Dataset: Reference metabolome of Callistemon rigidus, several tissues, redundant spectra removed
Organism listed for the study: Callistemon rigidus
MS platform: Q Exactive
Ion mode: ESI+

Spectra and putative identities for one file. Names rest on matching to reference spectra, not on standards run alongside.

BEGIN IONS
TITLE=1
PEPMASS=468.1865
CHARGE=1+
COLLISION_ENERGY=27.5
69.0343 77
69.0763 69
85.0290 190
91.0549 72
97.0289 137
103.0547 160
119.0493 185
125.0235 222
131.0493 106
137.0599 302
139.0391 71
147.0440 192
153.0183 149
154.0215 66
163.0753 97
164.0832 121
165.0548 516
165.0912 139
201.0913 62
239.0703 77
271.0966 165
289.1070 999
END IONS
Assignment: Likely formula C22H26O10 ([M+NH4]+, ion C22H30NO10+).
Peak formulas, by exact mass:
  69.0343 C4H5O+
  85.0290 C4H5O2+
  91.0549 C7H7+
  97.0289 C5H5O2+
  103.0547 C8H7+
  119.0493 C8H7O+
  125.0235 C6H5O3+
  131.0493 C9H7O+
  137.0599 C8H9O2+
  139.0391 C7H7O3+
  147.0440 C9H7O2+
  153.0183 C7H5O4+
  163.0753 C10H11O2+
  164.0832 C10H12O2+•
  165.0548 C9H9O3+
  165.0912 C10H13O2+
  201.0913 C13H13O2+
  239.0703 C15H11O3+
  271.0966 C16H15O4+
  289.1070 C16H17O5+

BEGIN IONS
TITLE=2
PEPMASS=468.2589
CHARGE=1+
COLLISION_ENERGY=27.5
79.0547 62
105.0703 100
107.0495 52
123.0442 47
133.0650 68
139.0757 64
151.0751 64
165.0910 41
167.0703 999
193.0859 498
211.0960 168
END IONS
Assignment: Likely formula C24H34O8 ([M+NH4]+, ion C24H38NO8+).
Peak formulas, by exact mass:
  79.0547 C6H7+
  105.0703 C8H9+
  107.0495 C7H7O+
  123.0442 C7H7O2+
  133.0650 C9H9O+
  139.0757 C8H11O2+
  151.0751 C9H11O2+
  165.0910 C10H13O2+
  167.0703 C9H11O3+
  193.0859 C11H13O3+
  211.0960 C11H15O4+

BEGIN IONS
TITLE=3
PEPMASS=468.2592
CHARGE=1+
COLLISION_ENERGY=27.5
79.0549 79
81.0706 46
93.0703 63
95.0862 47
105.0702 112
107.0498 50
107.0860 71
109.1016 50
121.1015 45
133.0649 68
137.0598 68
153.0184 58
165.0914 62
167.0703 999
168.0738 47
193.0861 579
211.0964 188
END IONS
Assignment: Likely formula C24H34O8 ([M+NH4]+, ion C24H38NO8+).
Peak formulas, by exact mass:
  79.0549 C6H7+
  81.0706 C6H9+
  93.0703 C7H9+
  95.0862 C7H11+
  105.0702 C8H9+
  107.0498 C7H7O+
  107.0860 C8H11+
  109.1016 C8H13+
  121.1015 C9H13+
  133.0649 C9H9O+
  137.0598 C8H9O2+
  153.0184 C7H5O4+
  165.0914 C10H13O2+
  167.0703 C9H11O3+
  193.0861 C11H13O3+
  211.0964 C11H15O4+

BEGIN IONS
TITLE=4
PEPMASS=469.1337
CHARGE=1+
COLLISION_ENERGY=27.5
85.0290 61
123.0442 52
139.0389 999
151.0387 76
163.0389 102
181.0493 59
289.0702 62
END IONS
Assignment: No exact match. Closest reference: Catechin 3-O-glucose, OCC1OC(OC2Cc3c(O)cc(O)cc3OC2c2ccc(O)c(O)c2)C(O)C(O)C1O ([M+H]+ 453.1391), shifted by +15.9949 (+O). Formula C21H24O12, [M+H]+. Most simply an extra oxygen (hydroxylated or oxidized form), position undetermined. The formula is firmer than the structure.
Peak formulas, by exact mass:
  85.0290 C4H5O2+
  123.0442 C7H7O2+
  139.0389 C7H7O3+
  151.0387 C8H7O3+
  163.0389 C9H7O3+
  181.0493 C9H9O4+
  289.0702 C15H13O6+

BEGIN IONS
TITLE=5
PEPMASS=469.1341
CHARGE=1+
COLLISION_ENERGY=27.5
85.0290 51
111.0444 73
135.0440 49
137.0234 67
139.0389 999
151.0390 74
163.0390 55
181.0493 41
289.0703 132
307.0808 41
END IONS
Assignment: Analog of Catechin 3-O-glucose (OCC1OC(OC2Cc3c(O)cc(O)cc3OC2c2ccc(O)c(O)c2)C(O)C(O)C1O); mass difference +15.9949, +O. Likely C21H24O12, observed as [M+H]+. Suggests an extra oxygen (hydroxylated or oxidized form). The formula is firmer than the structure.
Peak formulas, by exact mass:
  85.0290 C4H5O2+
  111.0444 C6H7O2+
  135.0440 C8H7O2+
  139.0389 C7H7O3+
  151.0390 C8H7O3+
  163.0390 C9H7O3+
  181.0493 C9H9O4+
  289.0703 C15H13O6+
  307.0808 C15H15O7+

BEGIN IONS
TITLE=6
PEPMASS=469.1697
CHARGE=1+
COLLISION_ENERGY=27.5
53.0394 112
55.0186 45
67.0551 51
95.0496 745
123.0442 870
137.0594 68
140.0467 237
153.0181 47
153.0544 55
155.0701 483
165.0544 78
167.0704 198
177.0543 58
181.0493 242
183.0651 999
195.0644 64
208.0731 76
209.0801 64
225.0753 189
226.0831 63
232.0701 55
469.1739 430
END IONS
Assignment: Ion formula C22H29O11+; adduct and structure open.
Peak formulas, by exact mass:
  53.0394 C4H5+
  55.0186 C3H3O+
  67.0551 C5H7+
  95.0496 C6H7O+
  123.0442 C7H7O2+
  137.0594 C8H9O2+
  140.0467 C7H8O3+•
  153.0181 C7H5O4+
  153.0544 C8H9O3+
  155.0701 C8H11O3+
  165.0544 C9H9O3+
  167.0704 C9H11O3+
  177.0543 C10H9O3+
  181.0493 C9H9O4+
  183.0651 C9H11O4+
  225.0753 C11H13O5+
  469.1739 C22H29O11+ (precursor)

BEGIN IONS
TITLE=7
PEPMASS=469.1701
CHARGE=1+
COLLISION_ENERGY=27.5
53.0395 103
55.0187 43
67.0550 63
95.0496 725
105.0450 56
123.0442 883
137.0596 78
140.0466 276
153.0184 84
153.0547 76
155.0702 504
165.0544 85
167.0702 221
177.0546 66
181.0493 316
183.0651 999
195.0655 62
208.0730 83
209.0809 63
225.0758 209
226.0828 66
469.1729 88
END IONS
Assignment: Ion formula C22H29O11+; adduct and structure open.
Peak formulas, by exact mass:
  53.0395 C4H5+
  55.0187 C3H3O+
  67.0550 C5H7+
  95.0496 C6H7O+
  123.0442 C7H7O2+
  137.0596 C8H9O2+
  140.0466 C7H8O3+•
  153.0184 C7H5O4+
  153.0547 C8H9O3+
  155.0702 C8H11O3+
  165.0544 C9H9O3+
  167.0702 C9H11O3+
  177.0546 C10H9O3+
  181.0493 C9H9O4+
  183.0651 C9H11O4+
  195.0655 C10H11O4+
  209.0809 C11H13O4+
  225.0758 C11H13O5+
  469.1729 C22H29O11+ (precursor)

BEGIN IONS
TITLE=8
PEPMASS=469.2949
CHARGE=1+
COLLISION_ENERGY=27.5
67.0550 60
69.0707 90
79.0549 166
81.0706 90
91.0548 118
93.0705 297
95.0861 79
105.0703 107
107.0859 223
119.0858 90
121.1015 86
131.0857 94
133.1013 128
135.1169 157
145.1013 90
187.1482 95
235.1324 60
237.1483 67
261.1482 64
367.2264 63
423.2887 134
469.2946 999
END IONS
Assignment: Ion formula C29H41O5+; adduct and structure open.
Peak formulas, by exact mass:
  67.0550 C5H7+
  69.0707 C5H9+
  79.0549 C6H7+
  81.0706 C6H9+
  91.0548 C7H7+
  93.0705 C7H9+
  95.0861 C7H11+
  105.0703 C8H9+
  107.0859 C8H11+
  119.0858 C9H11+
  121.1015 C9H13+
  131.0857 C10H11+
  133.1013 C10H13+
  135.1169 C10H15+
  145.1013 C11H13+
  187.1482 C14H19+
  235.1324 C14H19O3+
  237.1483 C14H21O3+
  261.1482 C16H21O3+
  367.2264 C24H31O3+
  423.2887 C28H39O3+ loss of CH2O2
  469.2946 C29H41O5+ (precursor)

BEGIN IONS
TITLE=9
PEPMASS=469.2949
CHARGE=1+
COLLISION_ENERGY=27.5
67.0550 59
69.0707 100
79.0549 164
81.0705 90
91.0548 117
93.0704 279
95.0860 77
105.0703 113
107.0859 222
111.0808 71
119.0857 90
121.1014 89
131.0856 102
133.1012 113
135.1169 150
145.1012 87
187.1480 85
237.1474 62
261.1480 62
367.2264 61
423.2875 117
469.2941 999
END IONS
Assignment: Ion formula C29H41O5+; adduct and structure open.
Peak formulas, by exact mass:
  67.0550 C5H7+
  69.0707 C5H9+
  79.0549 C6H7+
  81.0705 C6H9+
  91.0548 C7H7+
  93.0704 C7H9+
  95.0860 C7H11+
  105.0703 C8H9+
  107.0859 C8H11+
  111.0808 C7H11O+
  119.0857 C9H11+
  121.1014 C9H13+
  131.0856 C10H11+
  133.1012 C10H13+
  135.1169 C10H15+
  145.1012 C11H13+
  187.1480 C14H19+
  261.1480 C16H21O3+
  367.2264 C24H31O3+
  469.2941 C29H41O5+ (precursor)

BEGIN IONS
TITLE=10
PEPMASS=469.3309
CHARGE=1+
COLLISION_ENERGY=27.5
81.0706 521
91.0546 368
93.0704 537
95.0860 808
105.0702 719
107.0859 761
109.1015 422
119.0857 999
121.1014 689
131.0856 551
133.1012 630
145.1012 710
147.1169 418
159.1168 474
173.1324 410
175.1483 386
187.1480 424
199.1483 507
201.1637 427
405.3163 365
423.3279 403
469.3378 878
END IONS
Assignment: [M+H]+ of C30H44O4; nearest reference CC1(C(=O)O)CCC2(C)CCC3(C)C(=C2C1)CC(=O)C1C2(C)CCC(=O)C(C)(C)C2CCC13C, or a close isomer.
Peak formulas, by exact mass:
  81.0706 C6H9+
  91.0546 C7H7+
  93.0704 C7H9+
  95.0860 C7H11+
  105.0702 C8H9+
  107.0859 C8H11+
  109.1015 C8H13+
  119.0857 C9H11+
  121.1014 C9H13+
  131.0856 C10H11+
  133.1012 C10H13+
  145.1012 C11H13+
  147.1169 C11H15+
  159.1168 C12H15+
  173.1324 C13H17+
  175.1483 C13H19+
  187.1480 C14H19+
  199.1483 C15H19+
  423.3279 C29H43O2+ loss of CH2O2

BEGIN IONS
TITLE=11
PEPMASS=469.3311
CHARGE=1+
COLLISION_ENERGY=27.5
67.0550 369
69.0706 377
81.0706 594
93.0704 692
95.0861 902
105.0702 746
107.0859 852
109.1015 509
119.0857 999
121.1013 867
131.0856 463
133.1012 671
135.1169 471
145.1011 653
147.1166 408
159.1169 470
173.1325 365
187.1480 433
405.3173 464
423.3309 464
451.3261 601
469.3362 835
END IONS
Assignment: Level 3: C30H44O4 | [M+H]+ | C12=C3CC(=O)C4C5(C)CCC(=O)C(C)(C)C5CCC4(C)C3(C)CCC1(C)CCC(C)(C(=O)O)C2 or isomer.
Peak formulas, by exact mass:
  67.0550 C5H7+
  69.0706 C5H9+
  81.0706 C6H9+
  93.0704 C7H9+
  95.0861 C7H11+
  105.0702 C8H9+
  107.0859 C8H11+
  109.1015 C8H13+
  119.0857 C9H11+
  121.1013 C9H13+
  131.0856 C10H11+
  133.1012 C10H13+
  135.1169 C10H15+
  145.1011 C11H13+
  147.1166 C11H15+
  159.1169 C12H15+
  173.1325 C13H17+
  187.1480 C14H19+
  469.3362 C30H45O4+ (precursor)

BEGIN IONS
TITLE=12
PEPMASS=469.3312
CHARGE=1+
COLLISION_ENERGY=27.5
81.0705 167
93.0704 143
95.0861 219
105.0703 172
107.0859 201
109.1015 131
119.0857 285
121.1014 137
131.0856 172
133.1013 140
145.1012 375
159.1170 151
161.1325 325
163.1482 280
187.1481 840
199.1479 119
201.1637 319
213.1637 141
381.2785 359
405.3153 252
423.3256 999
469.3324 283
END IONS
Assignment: Level 3: related to the [M+H-H2O]+ ion of Asiatic Acid, CC1CCC2(C(=O)O)CCC3(C)C(=CCC4C5(C)CC(O)C(O)C(C)(CO)C5CCC43C)C2C1C, with -H2 (-2.0157 Da). That gives C30H45O4+. Treat the relationship as a lead only.
Peak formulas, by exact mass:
  81.0705 C6H9+
  93.0704 C7H9+
  95.0861 C7H11+
  105.0703 C8H9+
  107.0859 C8H11+
  109.1015 C8H13+
  119.0857 C9H11+
  121.1014 C9H13+
  131.0856 C10H11+
  133.1013 C10H13+
  145.1012 C11H13+
  159.1170 C12H15+
  161.1325 C12H17+
  163.1482 C12H19+
  187.1481 C14H19+
  199.1479 C15H19+
  201.1637 C15H21+
  213.1637 C16H21+
  405.3153 C29H41O+ loss of CH2O2 + H2O
  423.3256 C29H43O2+ loss of CH2O2
  469.3324 C30H45O4+ (precursor)

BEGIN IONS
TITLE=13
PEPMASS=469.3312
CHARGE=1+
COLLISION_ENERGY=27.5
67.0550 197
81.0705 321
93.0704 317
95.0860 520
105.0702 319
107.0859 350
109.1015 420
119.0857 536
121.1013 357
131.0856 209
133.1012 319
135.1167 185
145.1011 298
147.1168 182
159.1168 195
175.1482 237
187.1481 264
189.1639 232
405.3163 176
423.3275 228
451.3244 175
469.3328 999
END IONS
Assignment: Ion formula C30H45O4+; adduct and structure open.
Peak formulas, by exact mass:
  67.0550 C5H7+
  81.0705 C6H9+
  93.0704 C7H9+
  95.0860 C7H11+
  105.0702 C8H9+
  107.0859 C8H11+
  109.1015 C8H13+
  119.0857 C9H11+
  121.1013 C9H13+
  131.0856 C10H11+
  133.1012 C10H13+
  135.1167 C10H15+
  145.1011 C11H13+
  147.1168 C11H15+
  159.1168 C12H15+
  175.1482 C13H19+
  187.1481 C14H19+
  189.1639 C14H21+
  405.3163 C29H41O+ loss of CH2O2 + H2O
  423.3275 C29H43O2+ loss of CH2O2
  469.3328 C30H45O4+ (precursor)

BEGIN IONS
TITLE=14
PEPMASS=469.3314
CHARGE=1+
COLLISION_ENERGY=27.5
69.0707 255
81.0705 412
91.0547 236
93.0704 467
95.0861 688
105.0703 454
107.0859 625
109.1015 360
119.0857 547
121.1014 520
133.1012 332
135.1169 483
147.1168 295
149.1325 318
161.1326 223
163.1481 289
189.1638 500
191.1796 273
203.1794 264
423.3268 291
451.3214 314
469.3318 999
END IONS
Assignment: Likely formula C30H44O4 ([M+H]+, ion C30H45O4+).
Peak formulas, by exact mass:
  69.0707 C5H9+
  81.0705 C6H9+
  91.0547 C7H7+
  93.0704 C7H9+
  95.0861 C7H11+
  105.0703 C8H9+
  107.0859 C8H11+
  109.1015 C8H13+
  119.0857 C9H11+
  121.1014 C9H13+
  133.1012 C10H13+
  135.1169 C10H15+
  147.1168 C11H15+
  149.1325 C11H17+
  161.1326 C12H17+
  163.1481 C12H19+
  189.1638 C14H21+
  191.1796 C14H23+
  203.1794 C15H23+
  423.3268 C29H43O2+ loss of CH2O2
  451.3214 C30H43O3+ loss of H2O
  469.3318 C30H45O4+ (precursor)

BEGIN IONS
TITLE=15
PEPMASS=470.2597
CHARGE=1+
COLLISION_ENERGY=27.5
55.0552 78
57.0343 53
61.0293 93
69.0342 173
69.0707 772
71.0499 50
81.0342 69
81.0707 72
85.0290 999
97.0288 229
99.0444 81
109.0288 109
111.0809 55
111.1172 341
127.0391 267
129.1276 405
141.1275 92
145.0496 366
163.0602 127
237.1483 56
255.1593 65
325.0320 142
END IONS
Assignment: Likely formula C20H36O11 ([M+NH4]+, ion C20H40NO11+). Likely class: Fatty Acyls.
Peak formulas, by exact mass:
  55.0552 C4H7+
  57.0343 C3H5O+
  61.0293 C2H5O2+
  69.0342 C4H5O+
  69.0707 C5H9+
  71.0499 C4H7O+
  81.0342 C5H5O+
  81.0707 C6H9+
  85.0290 C4H5O2+
  97.0288 C5H5O2+
  99.0444 C5H7O2+
  109.0288 C6H5O2+
  111.0809 C7H11O+
  111.1172 C8H15+
  127.0391 C6H7O3+
  129.1276 C8H17O+
  141.1275 C9H17O+
  145.0496 C6H9O4+
  163.0602 C6H11O5+
  237.1483 C14H21O3+
  255.1593 C14H23O4+

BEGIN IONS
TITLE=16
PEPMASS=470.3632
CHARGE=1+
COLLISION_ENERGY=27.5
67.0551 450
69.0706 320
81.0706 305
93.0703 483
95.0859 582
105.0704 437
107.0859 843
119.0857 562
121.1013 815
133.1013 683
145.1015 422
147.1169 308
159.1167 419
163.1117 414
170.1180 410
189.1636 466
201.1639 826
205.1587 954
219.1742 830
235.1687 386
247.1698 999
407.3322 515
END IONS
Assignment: Ion formula C30H48NO3+; adduct and structure open.
Peak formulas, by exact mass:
  67.0551 C5H7+
  69.0706 C5H9+
  81.0706 C6H9+
  93.0703 C7H9+
  95.0859 C7H11+
  105.0704 C8H9+
  107.0859 C8H11+
  119.0857 C9H11+
  121.1013 C9H13+
  133.1013 C10H13+
  145.1015 C11H13+
  147.1169 C11H15+
  159.1167 C12H15+
  163.1117 C11H15O+
  170.1180 C9H16NO2+
  189.1636 C14H21+
  201.1639 C15H21+
  205.1587 C14H21O+
  219.1742 C15H23O+
  235.1687 C15H23O2+
  247.1698 C16H23O2+
  407.3322 C29H43O+ loss of CH5NO2

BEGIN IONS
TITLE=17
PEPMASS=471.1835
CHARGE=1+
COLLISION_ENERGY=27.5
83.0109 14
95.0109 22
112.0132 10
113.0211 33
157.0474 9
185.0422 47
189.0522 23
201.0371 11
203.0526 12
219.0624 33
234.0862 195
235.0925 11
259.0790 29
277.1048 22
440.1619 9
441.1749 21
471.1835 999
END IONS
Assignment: Likely formula C20H32O11 ([M+Na]+, ion C20H32NaO11+). Likely class: Benzene and substituted derivatives.
Peak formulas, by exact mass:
  83.0109 C2H4NaO2+
  95.0109 C3H4NaO2+
  113.0211 C3H6NaO3+
  157.0474 C5H10NaO4+
  185.0422 C6H10NaO5+
  189.0522 C9H10NaO3+
  201.0371 C6H10NaO6+
  203.0526 C6H12NaO6+
  219.0624 C10H12NaO4+
  234.0862 C11H15NaO4+•
  259.0790 C9H16NaO7+
  277.1048 C13H18NaO5+
  441.1749 C19H30NaO10+ loss of CH2O
  471.1835 C20H32NaO11+ (precursor)
Ranked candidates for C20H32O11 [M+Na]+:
  COc1cc(CCCO)cc(OC)c1OC(CO)COC1OC(CO)C(O)C(O)C1O (in silico): 0.19
  COc1cc(OC(CO)COC2OC(CO)C(O)C(O)C2O)c(OC)cc1CCCO: 0.13
  something else: 0.68

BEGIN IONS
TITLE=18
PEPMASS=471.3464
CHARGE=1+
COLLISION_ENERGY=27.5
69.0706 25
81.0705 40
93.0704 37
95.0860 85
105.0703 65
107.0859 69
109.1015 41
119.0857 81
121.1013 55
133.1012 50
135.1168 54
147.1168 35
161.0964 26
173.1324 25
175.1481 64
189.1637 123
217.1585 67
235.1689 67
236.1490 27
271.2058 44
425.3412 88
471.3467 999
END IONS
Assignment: [M+H]+ of enoxolone (C30H46O4); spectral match. CC1(C(=O)O)CCC2(C)CCC3(C)C(=CC(=O)C4C5(C)CCC(O)C(C)(C)C5CCC43C)C2C1 The spectrum does not separate it from CC1(C(=O)O)CCC2(C)CCC3(C)C(=C2C1)CC(=O)C1C2(C)CCC(O)C(C)(C)C2CCC13C.
Peak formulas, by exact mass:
  69.0706 C5H9+
  81.0705 C6H9+
  93.0704 C7H9+
  95.0860 C7H11+
  105.0703 C8H9+
  107.0859 C8H11+
  109.1015 C8H13+
  119.0857 C9H11+
  121.1013 C9H13+
  133.1012 C10H13+
  135.1168 C10H15+
  147.1168 C11H15+
  161.0964 C11H13O+
  173.1324 C13H17+
  175.1481 C13H19+
  189.1637 C14H21+
  217.1585 C15H21O+
  235.1689 C15H23O2+
  271.2058 C19H27O+
  471.3467 C30H47O4+ (precursor)

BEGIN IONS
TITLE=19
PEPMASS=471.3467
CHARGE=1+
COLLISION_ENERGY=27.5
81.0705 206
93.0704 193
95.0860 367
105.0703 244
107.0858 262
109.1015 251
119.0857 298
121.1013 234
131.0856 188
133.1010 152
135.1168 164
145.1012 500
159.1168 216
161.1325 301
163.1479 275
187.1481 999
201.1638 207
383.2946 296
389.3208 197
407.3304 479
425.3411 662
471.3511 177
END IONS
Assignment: Ion formula C30H47O4+; adduct and structure open. Likely class: Prenol lipids.
Peak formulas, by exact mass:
  81.0705 C6H9+
  93.0704 C7H9+
  95.0860 C7H11+
  105.0703 C8H9+
  107.0858 C8H11+
  109.1015 C8H13+
  119.0857 C9H11+
  121.1013 C9H13+
  131.0856 C10H11+
  133.1010 C10H13+
  135.1168 C10H15+
  145.1012 C11H13+
  159.1168 C12H15+
  161.1325 C12H17+
  163.1479 C12H19+
  187.1481 C14H19+
  201.1638 C15H21+
  383.2946 C26H39O2+ loss of C4H8O2
  389.3208 C29H41+ loss of CH6O4
  407.3304 C29H43O+ loss of CH2O2 + H2O
  425.3411 C29H45O2+ loss of CH2O2
  471.3511 C30H47O4+ (precursor)

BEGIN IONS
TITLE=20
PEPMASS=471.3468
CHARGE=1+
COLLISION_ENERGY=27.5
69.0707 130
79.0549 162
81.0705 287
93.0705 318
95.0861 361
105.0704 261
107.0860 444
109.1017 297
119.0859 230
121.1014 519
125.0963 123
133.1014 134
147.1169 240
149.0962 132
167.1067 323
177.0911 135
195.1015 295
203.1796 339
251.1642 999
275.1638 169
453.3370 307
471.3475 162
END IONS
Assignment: Ion formula C30H47O4+; adduct and structure open.
Peak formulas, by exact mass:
  69.0707 C5H9+
  79.0549 C6H7+
  81.0705 C6H9+
  93.0705 C7H9+
  95.0861 C7H11+
  105.0704 C8H9+
  107.0860 C8H11+
  109.1017 C8H13+
  119.0859 C9H11+
  121.1014 C9H13+
  125.0963 C8H13O+
  133.1014 C10H13+
  147.1169 C11H15+
  149.0962 C10H13O+
  167.1067 C10H15O2+
  177.0911 C11H13O2+
  195.1015 C11H15O3+
  203.1796 C15H23+
  251.1642 C15H23O3+
  275.1638 C17H23O3+
  453.3370 C30H45O3+ loss of H2O
  471.3475 C30H47O4+ (precursor)

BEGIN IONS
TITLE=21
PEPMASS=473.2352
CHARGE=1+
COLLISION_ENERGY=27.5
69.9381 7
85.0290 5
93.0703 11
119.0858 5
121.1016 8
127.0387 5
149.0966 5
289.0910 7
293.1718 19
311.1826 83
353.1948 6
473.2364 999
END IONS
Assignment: Likely formula C21H38O10 ([M+Na]+, ion C21H38NaO10+).
Peak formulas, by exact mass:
  85.0290 C4H5O2+
  93.0703 C7H9+
  119.0858 C9H11+
  121.1016 C9H13+
  127.0387 C6H7O3+
  149.0966 C10H13O+
  293.1718 C15H26NaO4+
  311.1826 C15H28NaO5+
  353.1948 C17H30NaO6+
  473.2364 C21H38NaO10+ (precursor)

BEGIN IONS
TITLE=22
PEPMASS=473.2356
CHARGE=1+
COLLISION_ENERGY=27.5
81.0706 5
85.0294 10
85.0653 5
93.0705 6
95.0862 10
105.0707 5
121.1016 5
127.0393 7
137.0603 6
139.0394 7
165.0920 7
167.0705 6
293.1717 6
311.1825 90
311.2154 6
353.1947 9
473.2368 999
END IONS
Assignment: Likely formula C21H38O10 ([M+Na]+, ion C21H38NaO10+).
Peak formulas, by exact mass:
  81.0706 C6H9+
  85.0294 C4H5O2+
  85.0653 C5H9O+
  93.0705 C7H9+
  95.0862 C7H11+
  105.0707 C8H9+
  121.1016 C9H13+
  127.0393 C6H7O3+
  137.0603 C8H9O2+
  139.0394 C7H7O3+
  165.0920 C10H13O2+
  167.0705 C9H11O3+
  293.1717 C15H26NaO4+
  311.1825 C15H28NaO5+
  353.1947 C17H30NaO6+
  473.2368 C21H38NaO10+ (precursor)

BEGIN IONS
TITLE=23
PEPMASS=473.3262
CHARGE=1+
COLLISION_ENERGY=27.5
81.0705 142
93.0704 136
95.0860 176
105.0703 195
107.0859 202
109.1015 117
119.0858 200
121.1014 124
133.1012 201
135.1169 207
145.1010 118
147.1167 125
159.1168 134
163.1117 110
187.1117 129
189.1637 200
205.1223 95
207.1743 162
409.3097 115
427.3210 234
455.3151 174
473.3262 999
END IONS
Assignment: Level 3: related to the [M+H-H2O]+ ion of Asiatic Acid, CC1CCC2(C(=O)O)CCC3(C)C(=CCC4C5(C)CC(O)C(O)C(C)(CO)C5CCC43C)C2C1C, with +O -CH2 (+1.9793 Da). That gives C29H45O5+. The formula is firmer than the structure.
Peak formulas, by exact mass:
  81.0705 C6H9+
  93.0704 C7H9+
  95.0860 C7H11+
  105.0703 C8H9+
  107.0859 C8H11+
  109.1015 C8H13+
  119.0858 C9H11+
  121.1014 C9H13+
  133.1012 C10H13+
  135.1169 C10H15+
  145.1010 C11H13+
  147.1167 C11H15+
  159.1168 C12H15+
  163.1117 C11H15O+
  189.1637 C14H21+
  409.3097 C28H41O2+ loss of CH2O2 + H2O
  427.3210 C28H43O3+ loss of CH2O2
  455.3151 C29H43O4+ loss of H2O
  473.3262 C29H45O5+ (precursor)

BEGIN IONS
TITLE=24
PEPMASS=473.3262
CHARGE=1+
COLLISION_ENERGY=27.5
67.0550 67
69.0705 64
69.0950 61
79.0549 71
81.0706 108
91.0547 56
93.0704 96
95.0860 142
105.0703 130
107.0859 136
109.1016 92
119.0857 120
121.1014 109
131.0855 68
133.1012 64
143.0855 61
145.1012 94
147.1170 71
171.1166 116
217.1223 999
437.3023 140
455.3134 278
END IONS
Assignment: Ion formula C29H45O5+; adduct and structure open.
Peak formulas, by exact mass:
  67.0550 C5H7+
  69.0705 C5H9+
  79.0549 C6H7+
  81.0706 C6H9+
  91.0547 C7H7+
  93.0704 C7H9+
  95.0860 C7H11+
  105.0703 C8H9+
  107.0859 C8H11+
  109.1016 C8H13+
  119.0857 C9H11+
  121.1014 C9H13+
  131.0855 C10H11+
  133.1012 C10H13+
  143.0855 C11H11+
  145.1012 C11H13+
  147.1170 C11H15+
  171.1166 C13H15+
  217.1223 C14H17O2+

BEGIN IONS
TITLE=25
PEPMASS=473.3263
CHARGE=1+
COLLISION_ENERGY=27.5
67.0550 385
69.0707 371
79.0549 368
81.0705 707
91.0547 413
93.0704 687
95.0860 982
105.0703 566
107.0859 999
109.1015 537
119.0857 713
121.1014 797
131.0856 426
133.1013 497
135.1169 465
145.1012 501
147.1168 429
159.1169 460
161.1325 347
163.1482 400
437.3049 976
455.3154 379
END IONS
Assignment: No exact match. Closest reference: Asiatic Acid, CC1CCC2(C(=O)O)CCC3(C)C(=CCC4C5(C)CC(O)C(O)C(C)(CO)C5CCC43C)C2C1C ([M+H-H2O]+ 471.3469), shifted by +1.9793 (+O -CH2). That gives C29H45O5+. The scaffold is a hypothesis.
Peak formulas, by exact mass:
  67.0550 C5H7+
  69.0707 C5H9+
  79.0549 C6H7+
  81.0705 C6H9+
  91.0547 C7H7+
  93.0704 C7H9+
  95.0860 C7H11+
  105.0703 C8H9+
  107.0859 C8H11+
  109.1015 C8H13+
  119.0857 C9H11+
  121.1014 C9H13+
  131.0856 C10H11+
  133.1013 C10H13+
  135.1169 C10H15+
  145.1012 C11H13+
  147.1168 C11H15+
  159.1169 C12H15+
  161.1325 C12H17+
  163.1482 C12H19+
  437.3049 C29H41O3+ loss of 2 H2O
  455.3154 C29H43O4+ loss of H2O
